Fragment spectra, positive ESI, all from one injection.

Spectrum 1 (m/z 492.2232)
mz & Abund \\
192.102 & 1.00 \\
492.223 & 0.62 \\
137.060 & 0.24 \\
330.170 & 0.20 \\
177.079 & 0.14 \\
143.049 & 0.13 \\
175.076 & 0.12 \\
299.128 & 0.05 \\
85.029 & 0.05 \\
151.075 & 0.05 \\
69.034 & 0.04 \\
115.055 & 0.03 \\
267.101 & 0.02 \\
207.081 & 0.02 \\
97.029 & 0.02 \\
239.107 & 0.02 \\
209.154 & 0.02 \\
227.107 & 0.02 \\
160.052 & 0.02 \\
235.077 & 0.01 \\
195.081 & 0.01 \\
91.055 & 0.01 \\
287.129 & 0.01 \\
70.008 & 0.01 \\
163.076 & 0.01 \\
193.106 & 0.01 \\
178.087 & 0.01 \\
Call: Peaks explained: 330.170 C19H24NO4+, 192.102 C11H14NO2+, 143.049 C10H7O+, 137.060 C8H9O2+. Likely formula C25H33NO9 ([M+H]+, ion C25H34NO9+). Likely class: Isoquinolines and derivatives. CE 27.5.

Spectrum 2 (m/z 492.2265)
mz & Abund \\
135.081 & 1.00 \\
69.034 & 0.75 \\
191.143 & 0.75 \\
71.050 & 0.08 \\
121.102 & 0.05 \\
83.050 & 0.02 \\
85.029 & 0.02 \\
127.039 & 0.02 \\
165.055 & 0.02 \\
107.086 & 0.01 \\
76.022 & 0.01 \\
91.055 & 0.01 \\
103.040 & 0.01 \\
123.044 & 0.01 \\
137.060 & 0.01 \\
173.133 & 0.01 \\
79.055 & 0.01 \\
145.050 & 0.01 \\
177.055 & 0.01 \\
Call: No confident match or formula. CE 27.5.

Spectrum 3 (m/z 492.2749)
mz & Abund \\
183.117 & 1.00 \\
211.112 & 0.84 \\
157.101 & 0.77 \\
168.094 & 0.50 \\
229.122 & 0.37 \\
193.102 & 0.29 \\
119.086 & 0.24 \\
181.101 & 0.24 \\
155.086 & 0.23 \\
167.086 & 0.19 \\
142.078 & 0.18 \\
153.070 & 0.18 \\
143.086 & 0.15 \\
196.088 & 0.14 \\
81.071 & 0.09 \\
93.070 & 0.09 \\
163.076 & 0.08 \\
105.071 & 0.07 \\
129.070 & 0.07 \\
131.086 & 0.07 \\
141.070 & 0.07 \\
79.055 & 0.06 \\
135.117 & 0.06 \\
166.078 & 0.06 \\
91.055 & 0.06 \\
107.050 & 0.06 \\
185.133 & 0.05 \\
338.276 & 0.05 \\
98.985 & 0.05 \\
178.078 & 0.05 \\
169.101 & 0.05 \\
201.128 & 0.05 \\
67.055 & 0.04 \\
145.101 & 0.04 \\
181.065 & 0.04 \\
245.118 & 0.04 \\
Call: Fragment formulas: 229.122 C15H17O2+, 211.112 C15H15O+, 183.117 C14H15+, 157.101 C12H13+. Best ion formula, uncertain: C30H38NO5+. CE 27.5.

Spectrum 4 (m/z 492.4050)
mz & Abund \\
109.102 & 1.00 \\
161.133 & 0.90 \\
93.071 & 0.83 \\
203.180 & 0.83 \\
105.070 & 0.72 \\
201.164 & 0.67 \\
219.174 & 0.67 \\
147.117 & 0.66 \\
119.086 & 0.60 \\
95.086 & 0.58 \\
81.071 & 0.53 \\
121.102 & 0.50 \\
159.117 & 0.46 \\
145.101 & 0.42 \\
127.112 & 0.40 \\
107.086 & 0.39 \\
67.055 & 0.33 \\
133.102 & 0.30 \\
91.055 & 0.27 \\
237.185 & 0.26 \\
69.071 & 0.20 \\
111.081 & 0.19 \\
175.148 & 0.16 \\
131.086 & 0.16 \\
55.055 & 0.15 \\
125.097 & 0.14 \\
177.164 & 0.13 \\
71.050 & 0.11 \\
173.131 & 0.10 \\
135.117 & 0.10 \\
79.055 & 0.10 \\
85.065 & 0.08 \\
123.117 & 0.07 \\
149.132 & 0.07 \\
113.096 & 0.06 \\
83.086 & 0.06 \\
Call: Main product ions: 203.180 C15H23+, 161.133 C12H17+, 109.102 C8H13+, 93.071 C7H9+. Likely formula C30H50O4 ([M+NH4]+, ion C30H54NO4+). CE 27.5.

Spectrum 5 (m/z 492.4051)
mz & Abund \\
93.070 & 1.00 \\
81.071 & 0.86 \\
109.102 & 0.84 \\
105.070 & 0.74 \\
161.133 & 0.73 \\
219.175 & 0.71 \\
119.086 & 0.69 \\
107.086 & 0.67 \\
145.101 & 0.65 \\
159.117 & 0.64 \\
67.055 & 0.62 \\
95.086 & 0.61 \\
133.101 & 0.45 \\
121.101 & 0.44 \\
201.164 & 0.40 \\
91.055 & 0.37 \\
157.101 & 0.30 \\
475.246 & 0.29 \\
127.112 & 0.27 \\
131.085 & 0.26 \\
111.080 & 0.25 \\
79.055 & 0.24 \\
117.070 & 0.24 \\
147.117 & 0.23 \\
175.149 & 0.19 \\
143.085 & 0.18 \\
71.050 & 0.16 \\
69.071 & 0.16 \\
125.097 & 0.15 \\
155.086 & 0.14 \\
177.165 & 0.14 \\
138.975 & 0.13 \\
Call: Main product ions: 219.175 C15H23O+, 161.133 C12H17+, 109.102 C8H13+, 105.070 C8H9+, 93.070 C7H9+, 81.071 C6H9+. Likely formula C30H50O4 ([M+NH4]+, ion C30H54NO4+). CE 27.5.

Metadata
Organism listed for the study: Laurus nobilis
Instrument: Q Exactive
Study: Reference metabolome of Laurus nobilis, several tissues, redundant spectra removed
